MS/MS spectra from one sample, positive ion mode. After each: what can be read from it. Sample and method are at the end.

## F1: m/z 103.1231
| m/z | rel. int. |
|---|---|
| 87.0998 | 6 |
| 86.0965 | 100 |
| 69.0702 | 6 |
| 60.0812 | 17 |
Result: Composition C5H15N2+; not identified further. Likely class: Organonitrogen compounds. RT = 0.2 min.
Peaks: 60.0812 C3H10N+; 86.0965 C5H12N+

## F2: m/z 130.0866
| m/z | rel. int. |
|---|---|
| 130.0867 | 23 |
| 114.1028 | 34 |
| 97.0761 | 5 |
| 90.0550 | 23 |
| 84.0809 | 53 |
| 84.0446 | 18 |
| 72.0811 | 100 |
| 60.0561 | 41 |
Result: Ion C6H12NO2+, likely [M+H]+ of C6H11NO2; structure open. RT = 0.2 min.
Peaks: 72.0811 C4H10N+; 84.0446 C4H6NO+; 84.0809 C5H10N+; 90.0550 C3H8NO2+; 130.0867 precursor

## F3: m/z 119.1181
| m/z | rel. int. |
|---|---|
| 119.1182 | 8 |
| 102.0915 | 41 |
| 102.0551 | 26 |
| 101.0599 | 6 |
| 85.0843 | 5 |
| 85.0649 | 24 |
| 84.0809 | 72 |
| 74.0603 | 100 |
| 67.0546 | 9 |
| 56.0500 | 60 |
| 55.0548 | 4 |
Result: Ion C5H15N2O+, likely [M+H]+ of C5H14N2O; structure open. RT = 0.2 min.
Peaks: 55.0548 C4H7+; 56.0500 C3H6N+; 74.0603 C3H8NO+; 84.0809 C5H10N+; 102.0915 C5H12NO+; 119.1182 precursor

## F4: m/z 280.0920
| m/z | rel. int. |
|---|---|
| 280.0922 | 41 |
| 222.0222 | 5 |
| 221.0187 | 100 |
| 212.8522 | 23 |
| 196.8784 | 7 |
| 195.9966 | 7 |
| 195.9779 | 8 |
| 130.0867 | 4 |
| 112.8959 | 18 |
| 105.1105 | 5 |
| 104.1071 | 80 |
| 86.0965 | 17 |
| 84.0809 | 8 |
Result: Glycero-3-phosphocholine, C[N+](C)(C)CCOP(=O)([O-])OCC(O)CO; C8H20NO6P, [M+Na]+. No standard was run. Likely class: Glycerophospholipids. RT = 0.2 min.
Peaks: 84.0809 C5H10N+; 86.0965 C5H12N+; 104.1071 C5H14NO+ choline; 130.0867 C6H12NO2+; 221.0187 C5H11NaO6P+ (piece *CCOP(=O)([O-])OCC(O)CO); 280.0922 precursor
Ranked candidates for C8H20NO6P [M+Na]+: Glycero-3-phosphocholine, C[N+](C)(C)CCOP(=O)([O-])OCC(O)CO 0.94; not listed 0.06

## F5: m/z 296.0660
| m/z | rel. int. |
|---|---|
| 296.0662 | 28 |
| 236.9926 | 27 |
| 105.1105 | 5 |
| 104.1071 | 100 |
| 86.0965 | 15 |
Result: Glycero-3-phosphocholine, C[N+](C)(C)CCOP(=O)([O-])OCC(O)CO; C8H20NO6P, [M+K]+. No standard was run. RT = 0.3 min.
Peaks: 86.0965 C5H12N+; 104.1071 C5H14NO+ choline; 236.9926 C5H11KO6P+ (piece *CCOP(=O)([O-])OCC(O)CO); 296.0662 precursor
Ranked candidates for C8H20NO6P [M+K]+: Glycero-3-phosphocholine, C[N+](C)(C)CCOP(=O)([O-])OCC(O)CO 0.95; not listed 0.05

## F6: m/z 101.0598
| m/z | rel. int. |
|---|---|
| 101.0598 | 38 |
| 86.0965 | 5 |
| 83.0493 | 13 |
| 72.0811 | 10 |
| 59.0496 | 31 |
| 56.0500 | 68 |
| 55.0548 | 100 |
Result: Ion C5H9O2+, likely [M+H]+ of C5H8O2; structure open. RT = 0.3 min.
Peaks: 55.0548 C4H7+; 59.0496 C3H7O+; 83.0493 C5H7O+; 101.0598 precursor
Ranked candidates for C5H8O2 [M+H]+: 5-valerolactone, O=C1CCCCO1 0.25; 4-pentenoic acid, C=CCCC(=O)O 0.05; Gamma-Valerolactone, CC1CCC(=O)O1 0.05; Glutaraldehyde, O=CCCCC=O 0.03; not listed 0.62

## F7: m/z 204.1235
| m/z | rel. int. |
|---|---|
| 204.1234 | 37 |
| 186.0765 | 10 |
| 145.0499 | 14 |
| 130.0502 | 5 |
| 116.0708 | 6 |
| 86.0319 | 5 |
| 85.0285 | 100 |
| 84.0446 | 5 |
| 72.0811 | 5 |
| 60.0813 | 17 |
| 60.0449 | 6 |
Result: Composition C9H18NO4+; not identified further. RT = 0.3 min.
Peaks: 60.0449 C2H6NO+; 60.0813 C3H10N+; 72.0811 C4H10N+; 84.0446 C4H6NO+; 85.0285 C4H5O2+; 116.0708 C5H10NO2+; 130.0502 C5H8NO3+; 145.0499 C6H9O4+; 204.1234 precursor
Ranked candidates for C9H18NO4 [M+H]+: Acetylcarnitine, CC(=O)OC(CC(=O)O)C[N+](C)(C)C 0.30; not listed 0.70

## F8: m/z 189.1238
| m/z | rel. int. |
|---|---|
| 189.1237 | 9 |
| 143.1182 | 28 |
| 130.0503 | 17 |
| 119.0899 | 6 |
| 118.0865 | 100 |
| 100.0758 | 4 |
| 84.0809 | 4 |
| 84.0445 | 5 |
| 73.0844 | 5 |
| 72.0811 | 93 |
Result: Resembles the [M+H]+ spectrum of Gly-Val (CC(C)C(NC(=O)CN)C(=O)O, m/z 175.1077); the precursor differs by +CH2. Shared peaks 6, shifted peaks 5. So [M+H]+ of C8H16N2O3. Probably one more CH2 (methylated form or homolog); the site is not known. The formula is firmer than the structure. RT = 0.3 min.
Peaks: 72.0811 C4H10N+; 84.0445 C4H6NO+; 84.0809 C5H10N+; 118.0865 C5H12NO2+; 143.1182 C7H15N2O+; 189.1237 precursor

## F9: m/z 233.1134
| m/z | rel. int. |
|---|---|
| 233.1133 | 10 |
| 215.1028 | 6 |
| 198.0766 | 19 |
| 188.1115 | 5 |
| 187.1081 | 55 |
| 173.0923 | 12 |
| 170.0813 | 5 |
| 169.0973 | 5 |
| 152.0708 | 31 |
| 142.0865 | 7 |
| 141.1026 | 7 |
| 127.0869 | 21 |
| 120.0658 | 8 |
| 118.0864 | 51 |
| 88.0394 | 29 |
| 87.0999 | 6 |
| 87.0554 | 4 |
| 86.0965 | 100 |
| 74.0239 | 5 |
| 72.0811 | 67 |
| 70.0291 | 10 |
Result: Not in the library, but it fragments like aspartylleucine (CC(C)CC(NC(=O)C(N)CC(=O)O)C(=O)O) offset by -14.0157 = -CH2. 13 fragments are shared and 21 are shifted. Formula C9H16N2O5, [M+H]+. Suggests one CH2 fewer (demethylated form or lower homolog). The link is tentative. RT = 0.4 min.
Peaks: 70.0291 C3H4NO+; 72.0811 C4H10N+; 74.0239 C2H4NO2+; 86.0965 C5H12N+; 87.0554 C3H7N2O+; 88.0394 C3H6NO2+; 118.0864 C5H12NO2+; 127.0869 C6H11N2O+; 141.1026 C7H13N2O+; 142.0865 C7H12NO2+; 152.0708 C8H10NO2+; 169.0973 C8H13N2O2+; 170.0813 C8H12NO3+; 173.0923 C7H13N2O3+; 187.1081 C8H15N2O3+; 198.0766 C9H12NO4+; 215.1028 C9H15N2O4+; 233.1133 precursor

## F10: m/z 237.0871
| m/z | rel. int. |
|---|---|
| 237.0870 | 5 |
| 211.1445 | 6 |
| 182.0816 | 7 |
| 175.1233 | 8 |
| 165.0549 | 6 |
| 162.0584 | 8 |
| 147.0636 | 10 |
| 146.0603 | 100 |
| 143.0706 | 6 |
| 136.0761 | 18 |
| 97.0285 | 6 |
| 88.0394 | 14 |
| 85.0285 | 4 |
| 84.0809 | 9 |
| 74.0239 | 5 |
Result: Ion C11H13N2O4+, likely [M+H]+ of C11H12N2O4; structure open. RT = 0.4 min.
Peaks: 74.0239 C2H4NO2+; 84.0809 C5H10N+; 85.0285 C4H5O2+; 88.0394 C3H6NO2+; 97.0285 C5H5O2+; 136.0761 C8H10NO+; 143.0706 C7H11O3+; 146.0603 C9H8NO+; 165.0549 C9H9O3+; 182.0816 C9H12NO3+; 237.0870 precursor
Ranked candidates for C11H12N2O4 [M+H]+: 3-(3-hydroxy-2-oxo-2,3-dihydro-1H-indol-3-yl)-alanine, NC(CC1(O)C(=O)Nc2ccccc21)C(=O)O 0.10; Formylkynurenine, NC(CC(=O)c1ccccc1NC=O)C(=O)O 0.10; not listed 0.80

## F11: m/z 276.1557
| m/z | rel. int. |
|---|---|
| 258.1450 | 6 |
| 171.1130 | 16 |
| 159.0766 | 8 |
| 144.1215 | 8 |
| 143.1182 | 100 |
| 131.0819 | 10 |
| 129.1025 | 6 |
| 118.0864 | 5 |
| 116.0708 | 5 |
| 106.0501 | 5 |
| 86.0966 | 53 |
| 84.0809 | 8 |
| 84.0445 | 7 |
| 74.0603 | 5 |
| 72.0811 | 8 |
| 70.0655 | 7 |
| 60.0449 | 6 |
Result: Ion C11H22N3O5+, likely [M+H]+ of C11H21N3O5; structure open. RT = 0.4 min.
Peaks: 60.0449 C2H6NO+; 70.0655 C4H8N+; 72.0811 C4H10N+; 74.0603 C3H8NO+; 84.0445 C4H6NO+; 84.0809 C5H10N+; 86.0966 C5H12N+; 106.0501 C3H8NO3+; 116.0708 C5H10NO2+; 118.0864 C5H12NO2+; 129.1025 C6H13N2O+; 131.0819 C5H11N2O2+; 143.1182 C7H15N2O+; 159.0766 C6H11N2O3+; 171.1130 C8H15N2O2+; 258.1450 C11H20N3O4+
Ranked candidates for C11H21N3O5 [M+H]+: Gly-Leu-Ser, CC(C)CC(NC(=O)CN)C(=O)NC(CO)C(=O)O 0.15; not listed 0.85

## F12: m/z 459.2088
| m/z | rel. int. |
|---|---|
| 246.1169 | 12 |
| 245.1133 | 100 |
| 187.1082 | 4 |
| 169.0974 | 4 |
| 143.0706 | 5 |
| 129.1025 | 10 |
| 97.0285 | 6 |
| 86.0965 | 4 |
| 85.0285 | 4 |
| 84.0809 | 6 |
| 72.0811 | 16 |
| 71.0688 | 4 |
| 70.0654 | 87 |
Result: Composition C19H31N4O9+; not identified further. Likely class: Polypeptides. RT = 0.4 min.
Peaks: 70.0654 C4H8N+; 72.0811 C4H10N+; 84.0809 C5H10N+; 85.0285 C4H5O2+; 86.0965 C5H12N+; 97.0285 C5H5O2+; 129.1025 C6H13N2O+; 143.0706 C7H11O3+; 169.0974 C8H13N2O2+; 187.1082 C8H15N2O3+; 245.1133 C10H17N2O5+

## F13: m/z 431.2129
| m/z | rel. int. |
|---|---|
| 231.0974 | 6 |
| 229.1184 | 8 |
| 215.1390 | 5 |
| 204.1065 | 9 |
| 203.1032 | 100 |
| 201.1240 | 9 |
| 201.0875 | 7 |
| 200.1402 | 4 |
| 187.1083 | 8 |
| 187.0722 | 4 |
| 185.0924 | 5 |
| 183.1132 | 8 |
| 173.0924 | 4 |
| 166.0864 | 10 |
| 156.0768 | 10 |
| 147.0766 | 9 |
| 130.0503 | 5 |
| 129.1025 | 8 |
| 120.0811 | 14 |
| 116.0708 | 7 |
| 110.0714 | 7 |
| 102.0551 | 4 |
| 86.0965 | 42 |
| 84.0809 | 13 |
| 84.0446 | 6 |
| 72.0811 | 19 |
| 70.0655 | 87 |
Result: Ion C18H31N4O8+, likely [M+H]+ of C18H30N4O8; structure open. Likely class: Polypeptides. RT = 0.5 min.
Peaks: 70.0655 C4H8N+; 72.0811 C4H10N+; 84.0446 C4H6NO+; 84.0809 C5H10N+; 86.0965 C5H12N+; 102.0551 C4H8NO2+; 110.0714 C5H8N3+; 116.0708 C5H10NO2+; 120.0811 C8H10N+; 129.1025 C6H13N2O+; 130.0503 C5H8NO3+; 147.0766 C5H11N2O3+; 156.0768 C6H10N3O2+; 166.0864 C9H12NO2+; 173.0924 C7H13N2O3+; 183.1132 C9H15N2O2+; 185.0924 C8H13N2O3+; 187.0722 C7H11N2O4+; 187.1083 C8H15N2O3+; 200.1402 C9H18N3O2+; 201.0875 C8H13N2O4+; 201.1240 C9H17N2O3+; 203.1032 C8H15N2O4+; 215.1390 C10H19N2O3+; 229.1184 C10H17N2O4+; 231.0974 C9H15N2O5+
Ranked candidates for C18H30N4O8 [M+H]+: CCC(C)C(NC(=O)C(N)CC(=O)O)C(=O)N1CCCC1C(=O)NC(CO)C(=O)O (in silico) 0.11; CC(C)CC(NC(=O)C(N)CC(=O)O)C(=O)N1CCCC1C(=O)NC(CO)C(=O)O (in silico) 0.06; not listed 0.83

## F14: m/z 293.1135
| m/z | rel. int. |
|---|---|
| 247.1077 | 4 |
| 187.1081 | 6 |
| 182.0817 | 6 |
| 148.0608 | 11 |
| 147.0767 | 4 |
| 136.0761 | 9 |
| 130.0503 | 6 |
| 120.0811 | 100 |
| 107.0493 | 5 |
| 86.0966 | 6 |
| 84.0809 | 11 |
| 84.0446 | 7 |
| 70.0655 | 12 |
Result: Composition C14H17N2O5+; not identified further. Likely class: Carboxylic acids and derivatives. RT = 0.5 min.
Peaks: 70.0655 C4H8N+; 84.0446 C4H6NO+; 84.0809 C5H10N+; 86.0966 C5H12N+; 107.0493 C7H7O+; 120.0811 C8H10N+; 130.0503 C5H8NO3+; 136.0761 C8H10NO+; 147.0767 C5H11N2O3+; 148.0608 C5H10NO4+; 182.0817 C9H12NO3+; 247.1077 C13H15N2O3+

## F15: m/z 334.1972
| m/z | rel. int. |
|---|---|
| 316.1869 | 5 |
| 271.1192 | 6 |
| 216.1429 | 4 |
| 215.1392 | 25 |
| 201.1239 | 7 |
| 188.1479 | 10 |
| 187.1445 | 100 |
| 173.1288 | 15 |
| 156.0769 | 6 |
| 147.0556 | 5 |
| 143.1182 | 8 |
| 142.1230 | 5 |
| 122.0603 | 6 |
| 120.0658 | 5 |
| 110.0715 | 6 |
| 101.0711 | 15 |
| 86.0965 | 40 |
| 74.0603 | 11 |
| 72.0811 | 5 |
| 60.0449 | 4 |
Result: Ion C14H28N3O6+, likely [M+H]+ of C14H27N3O6; structure open. Likely class: Polypeptides. RT = 0.5 min.
Peaks: 60.0449 C2H6NO+; 72.0811 C4H10N+; 74.0603 C3H8NO+; 86.0965 C5H12N+; 101.0711 C4H9N2O+; 110.0715 C5H8N3+; 120.0658 C4H10NO3+; 122.0603 C7H8NO+; 142.1230 C8H16NO+; 143.1182 C7H15N2O+; 147.0556 C8H7N2O+; 156.0769 C6H10N3O2+; 173.1288 C8H17N2O2+; 187.1445 C9H19N2O2+; 201.1239 C9H17N2O3+; 215.1392 C10H19N2O3+; 316.1869 C14H26N3O5+
Ranked candidates for C14H27N3O6 [M+H]+: Thr-Leu-Thr, CC(C)CC(NC(=O)C(N)C(C)O)C(=O)NC(C(=O)O)C(C)O 0.19; Thr-Ile-Thr, CCC(C)C(NC(=O)C(N)C(C)O)C(=O)NC(C(=O)O)C(C)O 0.11; not listed 0.70

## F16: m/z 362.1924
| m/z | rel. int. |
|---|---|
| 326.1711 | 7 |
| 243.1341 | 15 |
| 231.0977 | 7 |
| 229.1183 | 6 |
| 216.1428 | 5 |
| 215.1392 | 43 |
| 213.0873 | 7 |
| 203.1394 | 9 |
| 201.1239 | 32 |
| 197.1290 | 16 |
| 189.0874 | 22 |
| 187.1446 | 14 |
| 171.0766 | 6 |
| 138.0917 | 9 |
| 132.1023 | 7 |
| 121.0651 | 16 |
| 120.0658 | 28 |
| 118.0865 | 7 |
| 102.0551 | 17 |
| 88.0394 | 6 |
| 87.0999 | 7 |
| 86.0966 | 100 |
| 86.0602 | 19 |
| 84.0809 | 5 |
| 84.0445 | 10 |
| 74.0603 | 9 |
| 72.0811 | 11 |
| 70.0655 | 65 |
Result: Ion C15H28N3O7+, likely [M+H]+ of C15H27N3O7; structure open. Likely class: Polypeptides. RT = 0.5 min.
Peaks: 70.0655 C4H8N+; 72.0811 C4H10N+; 74.0603 C3H8NO+; 84.0445 C4H6NO+; 84.0809 C5H10N+; 86.0602 C4H8NO+; 86.0966 C5H12N+; 88.0394 C3H6NO2+; 102.0551 C4H8NO2+; 118.0865 C5H12NO2+; 120.0658 C4H10NO3+; 121.0651 C8H9O+; 132.1023 C6H14NO2+; 138.0917 C8H12NO+; 171.0766 C7H11N2O3+; 187.1446 C9H19N2O2+; 189.0874 C7H13N2O4+; 197.1290 C10H17N2O2+; 201.1239 C9H17N2O3+; 203.1394 C9H19N2O3+; 213.0873 C9H13N2O4+; 215.1392 C10H19N2O3+; 229.1183 C10H17N2O4+; 231.0977 C9H15N2O5+; 243.1341 C11H19N2O4+; 326.1711 C15H24N3O5+
Ranked candidates for C15H27N3O7 [M+H]+: Ile-Glu-Thr, CCC(C)C(N)C(=O)NC(CCC(=O)O)C(=O)NC(C(=O)O)C(C)O 0.25; Leu-Glu-Thr, CC(C)CC(N)C(=O)NC(CCC(=O)O)C(=O)NC(C(=O)O)C(C)O 0.05; not listed 0.70

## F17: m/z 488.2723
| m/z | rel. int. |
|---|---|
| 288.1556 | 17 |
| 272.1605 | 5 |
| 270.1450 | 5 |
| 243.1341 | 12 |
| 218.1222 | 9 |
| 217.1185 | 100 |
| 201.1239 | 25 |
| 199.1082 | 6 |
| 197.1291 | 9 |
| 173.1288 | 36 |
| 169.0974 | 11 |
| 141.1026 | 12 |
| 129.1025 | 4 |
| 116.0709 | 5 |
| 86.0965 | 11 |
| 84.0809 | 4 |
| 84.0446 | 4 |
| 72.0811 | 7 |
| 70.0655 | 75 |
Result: Ion C21H38N5O8+, likely [M+H]+ of C21H37N5O8; structure open. Likely class: Polypeptides. RT = 0.6 min.
Peaks: 70.0655 C4H8N+; 72.0811 C4H10N+; 84.0446 C4H6NO+; 84.0809 C5H10N+; 86.0965 C5H12N+; 116.0709 C5H10NO2+; 129.1025 C6H13N2O+; 141.1026 C7H13N2O+; 169.0974 C8H13N2O2+; 173.1288 C8H17N2O2+; 197.1291 C10H17N2O2+; 199.1082 C9H15N2O3+; 201.1239 C9H17N2O3+; 217.1185 C9H17N2O4+; 243.1341 C11H19N2O4+; 270.1450 C12H20N3O4+; 272.1605 C12H22N3O4+; 288.1556 C12H22N3O5+

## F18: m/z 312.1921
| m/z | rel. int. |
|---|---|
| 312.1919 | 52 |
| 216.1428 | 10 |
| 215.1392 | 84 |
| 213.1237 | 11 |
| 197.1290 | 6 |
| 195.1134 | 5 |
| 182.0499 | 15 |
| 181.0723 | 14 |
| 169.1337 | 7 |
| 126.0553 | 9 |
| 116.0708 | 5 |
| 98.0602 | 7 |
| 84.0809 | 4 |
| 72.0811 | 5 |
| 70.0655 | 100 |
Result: Ion C15H26N3O4+, likely [M+H]+ of C15H25N3O4; structure open. Likely class: Polypeptides. RT = 0.6 min.
Peaks: 70.0655 C4H8N+; 72.0811 C4H10N+; 84.0809 C5H10N+; 98.0602 C5H8NO+; 116.0708 C5H10NO2+; 126.0553 C6H8NO2+; 169.1337 C9H17N2O+; 195.1134 C10H15N2O2+; 197.1290 C10H17N2O2+; 213.1237 C10H17N2O3+; 215.1392 C10H19N2O3+; 312.1919 precursor
Ranked candidates for C15H25N3O4 [M+H]+: Pro-Pro-Val, CC(C)C(NC(=O)C1CCCN1C(=O)C1CCCN1)C(=O)O 0.39; Val-pro-pro, CC(C)C(N)C(=O)N1CCCC1C(=O)N1CCCC1C(=O)O 0.11; Pro-Val-Pro, CC(C)C(NC(=O)C1CCCN1)C(=O)N1CCCC1C(=O)O 0.07; not listed 0.43

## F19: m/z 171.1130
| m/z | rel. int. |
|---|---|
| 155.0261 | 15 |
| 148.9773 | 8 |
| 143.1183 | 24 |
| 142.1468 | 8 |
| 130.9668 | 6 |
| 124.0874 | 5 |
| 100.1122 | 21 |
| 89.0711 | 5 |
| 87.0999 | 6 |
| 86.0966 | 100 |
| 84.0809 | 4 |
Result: Composition C8H15N2O2+; not identified further. May be an in-source fragment. RT = 0.6 min.
Peaks: 84.0809 C5H10N+; 86.0966 C5H12N+; 89.0711 C3H9N2O+; 100.1122 C6H14N+; 143.1183 C7H15N2O+

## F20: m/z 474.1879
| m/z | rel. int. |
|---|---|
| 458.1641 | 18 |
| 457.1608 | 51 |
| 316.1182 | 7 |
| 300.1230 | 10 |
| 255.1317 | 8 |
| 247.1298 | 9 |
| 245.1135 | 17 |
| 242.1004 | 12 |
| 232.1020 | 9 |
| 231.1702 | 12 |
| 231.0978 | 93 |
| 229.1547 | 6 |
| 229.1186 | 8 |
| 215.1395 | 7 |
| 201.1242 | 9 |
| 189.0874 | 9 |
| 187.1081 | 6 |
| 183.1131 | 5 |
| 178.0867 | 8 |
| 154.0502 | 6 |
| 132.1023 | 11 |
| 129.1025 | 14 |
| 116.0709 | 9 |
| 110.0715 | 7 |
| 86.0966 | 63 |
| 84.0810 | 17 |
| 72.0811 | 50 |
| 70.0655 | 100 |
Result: Level 4: C23H28N3O8+. RT = 0.6 min.
Peaks: 70.0655 C4H8N+; 72.0811 C4H10N+; 84.0810 C5H10N+; 86.0966 C5H12N+; 110.0715 C5H8N3+; 116.0709 C5H10NO2+; 129.1025 C6H13N2O+; 132.1023 C6H14NO2+; 154.0502 C7H8NO3+; 178.0867 C10H12NO2+; 183.1131 C9H15N2O2+; 187.1081 C8H15N2O3+; 189.0874 C7H13N2O4+; 201.1242 C9H17N2O3+; 215.1395 C10H19N2O3+; 229.1186 C10H17N2O4+; 229.1547 C11H21N2O3+; 231.0978 C9H15N2O5+; 245.1135 C10H17N2O5+; 247.1298 C10H19N2O5+; 300.1230 C17H18NO4+; 316.1182 C17H18NO5+; 457.1608 C23H25N2O8+

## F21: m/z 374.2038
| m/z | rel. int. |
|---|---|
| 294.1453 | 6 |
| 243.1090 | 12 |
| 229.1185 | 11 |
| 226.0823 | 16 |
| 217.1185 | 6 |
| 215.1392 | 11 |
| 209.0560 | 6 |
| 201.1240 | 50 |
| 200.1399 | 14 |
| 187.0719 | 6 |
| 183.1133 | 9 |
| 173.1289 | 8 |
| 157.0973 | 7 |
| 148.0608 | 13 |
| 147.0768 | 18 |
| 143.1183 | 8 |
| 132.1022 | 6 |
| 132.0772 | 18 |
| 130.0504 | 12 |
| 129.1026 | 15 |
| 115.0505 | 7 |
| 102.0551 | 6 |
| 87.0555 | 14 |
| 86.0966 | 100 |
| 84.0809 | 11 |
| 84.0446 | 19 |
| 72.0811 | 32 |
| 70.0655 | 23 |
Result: Ion C15H28N5O6+, likely [M+H]+ of C15H27N5O6; structure open. Likely class: Polypeptides. RT = 0.6 min.
Peaks: 70.0655 C4H8N+; 72.0811 C4H10N+; 84.0446 C4H6NO+; 84.0809 C5H10N+; 86.0966 C5H12N+; 87.0555 C3H7N2O+; 102.0551 C4H8NO2+; 115.0505 C4H7N2O2+; 129.1026 C6H13N2O+; 130.0504 C5H8NO3+; 132.0772 C4H10N3O2+; 132.1022 C6H14NO2+; 143.1183 C7H15N2O+; 147.0768 C5H11N2O3+; 148.0608 C5H10NO4+; 157.0973 C7H13N2O2+; 173.1289 C8H17N2O2+; 183.1133 C9H15N2O2+; 187.0719 C7H11N2O4+; 200.1399 C9H18N3O2+; 201.1240 C9H17N2O3+; 215.1392 C10H19N2O3+; 217.1185 C9H17N2O4+; 226.0823 C9H12N3O4+; 229.1185 C10H17N2O4+; 243.1090 C9H15N4O4+; 294.1453 C14H20N3O4+

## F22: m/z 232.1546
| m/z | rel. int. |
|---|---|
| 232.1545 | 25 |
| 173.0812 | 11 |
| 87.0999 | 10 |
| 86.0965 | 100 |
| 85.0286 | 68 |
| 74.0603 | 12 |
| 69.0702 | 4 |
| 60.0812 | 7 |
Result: Level 3: CAR 4:0 | C11H21NO4 | [M+H]+. The spectrum gives chain length, not branching or attachment site. RT = 0.7 min.
Peaks: 60.0812 C3H10N+; 69.0702 C5H9+; 74.0603 C3H8NO+; 85.0286 C4H5O2+; 86.0965 C5H12N+; 173.0812 C8H13O4+; 232.1545 precursor

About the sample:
Source: Homo sapiens
Acquired on: Q Exactive
Preparation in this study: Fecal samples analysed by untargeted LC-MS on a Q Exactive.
Clinical group: inflammatory bowel disease
Material: feces
Project: IBD Stool Samples Metabolomics
